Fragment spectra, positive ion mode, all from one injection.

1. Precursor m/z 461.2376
dominant: [195.174 [C13H23O+] / 139.112 [C9H15O+] / 127.039 [C6H7O3+] / 105.019 [C3H5O4+] / 85.029 [C4H5O2+] / 177.164 [C13H21+] / 111.117 [C8H15+]]
major: [109.029 [C6H5O2+] / 213.185 [C13H25O2+] / 87.008 [C3H3O3+]]
Ion C22H37O10+, likely [M+H]+ of C22H36O10; structure open. Estimated probability 0.97. Eluted at 3.1 min.
Ranked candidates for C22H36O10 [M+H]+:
- CC(CCC1C(C)CC(=O)CC1(C)C)OC1OC(COC(=O)CC(=O)O)C(O)C(O)C1O (in silico) 10%
- not listed 90%

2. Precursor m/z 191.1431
dominant: [191.143 [C13H19O+ precursor] / 121.101 [C9H13+ loss of C4H6O] / 109.102 [C8H13+ loss of C5H6O] / 173.132 [C13H17+ loss of H2O] / 107.086 [C8H11+ loss of C5H8O]]
major: [123.081 [C8H11O+ loss of C5H8] / 87.045 / 135.080 [C9H11O+ loss of C4H8] / 131.087 / 133.101 [C10H13+ loss of C3H6O]]
Ion formula C13H19O+; adduct and structure open. Estimated probability 1.00. Eluted at 3.2 min.
Ranked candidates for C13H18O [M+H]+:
- 4-(2,6,6-trimethylcyclohex-2-en-1-ylidene)but-3-en-2-one, CC(=O)C=C=C1C(C)=CCCC1(C)C 32%
- 4-[(E)-but-2-enylidene]-3,5,5-trimethylcyclohex-2-en-1-one, CC=CC=C1C(C)=CC(=O)CC1(C)C 7%
- not listed 61%

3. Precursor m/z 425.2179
dominant: [127.039 [C6H7O3+] / 109.029 [C6H5O2+]]
major: [81.034 [C5H5O+] / 85.029 [C4H5O2+] / 213.040 [C9H9O6+] / 97.029 [C5H5O2+] / 99.045 [C5H7O2+]]
minor: [195.174 [C13H23O+] / 139.112 [C9H15O+] / 128.042]
Ion formula C22H33O8+; adduct and structure open. Estimated probability 0.98. Eluted at 3.1 min.

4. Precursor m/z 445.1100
dominant: [313.071 [C17H13O6+] / 357.060 [C18H13O8+ loss of C4H8O2] / 311.055 [C17H11O6+]]
major: [409.092 [C22H17O8+ loss of 2 H2O] / 343.081 [C18H15O7+] / 381.096 [C21H17O7+ loss of CH2O2 + H2O] / 427.103 [C22H19O9+ loss of H2O] / 339.092 / 367.081 [C20H15O7+ loss of C2H6O3] / 329.064]
Ion formula C22H21O10+; adduct and structure open. Likely class: Flavonoids. Estimated probability 1.00. Eluted at 3.2 min.

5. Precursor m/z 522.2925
dominant: [135.117 [C10H15+] / 119.086 [C9H11+] / 81.070 [C6H9+] / 203.179 [C15H23+] / 109.101 [C8H13+]]
major: [123.117 [C9H15+] / 221.190 [C15H25O+] / 107.086 [C8H11+] / 95.086 [C7H11+] / 133.103]
Ion C24H44NO11+, likely [M+NH4]+ of C24H40O11; structure open. Estimated probability 0.92. Eluted at 3.1 min.

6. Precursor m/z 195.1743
dominant: [121.101 [C9H13+ loss of C4H10O] / 177.164 [C13H21+ loss of H2O] / 195.174 [C13H23O+ precursor] / 178.052 / 107.086 [C8H11+ loss of C5H12O] / 95.086 [C7H11+] / 125.096 [C8H13O+ loss of C5H10] / 135.117 [C10H15+ loss of C3H8O] / 139.112 [C9H15O+ loss of C4H8] / 150.055]
Ion C13H23O+, likely [M+H]+ of C13H22O; structure open. Estimated probability 1.00. Eluted at 3.1 min.
Ranked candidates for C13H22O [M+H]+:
- trideca-4,7-dien-2-one, CCCCCC=CCC=CCC(C)=O 5%
- 2,5,9-trimethyldeca-2,8-dienal, CC(C)=CCCC(C)CC=C(C)C=O 4%
- Theaspirane, CC1=CCCC(C)(C)C12CCC(C)O2 3%
- not listed 88%

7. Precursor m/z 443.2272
dominant: [127.039 [C6H7O3+]]
major: [109.029 [C6H5O2+] / 213.039 [C9H9O6+] / 81.034 [C5H5O+] / 85.029 [C4H5O2+]]
minor: [99.045 [C5H7O2+] / 313.070 / 128.042 / 231.050 [C9H11O7+] / 427.102]
Ion formula C22H35O9+; adduct and structure open. Estimated probability 0.95. Eluted at 3.1 min.

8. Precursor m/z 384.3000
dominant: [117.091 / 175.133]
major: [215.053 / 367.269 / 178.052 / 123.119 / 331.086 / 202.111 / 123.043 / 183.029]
Not annotated. Eluted at 3.2 min.

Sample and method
Species: Zea mays
MS platform: Q-Exactive
Study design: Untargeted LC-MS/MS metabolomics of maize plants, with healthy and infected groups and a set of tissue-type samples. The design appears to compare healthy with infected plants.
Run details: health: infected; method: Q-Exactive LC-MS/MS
Project: 3D-Maize I
Tags: Maize, Metabolomics, LC-MS/MS
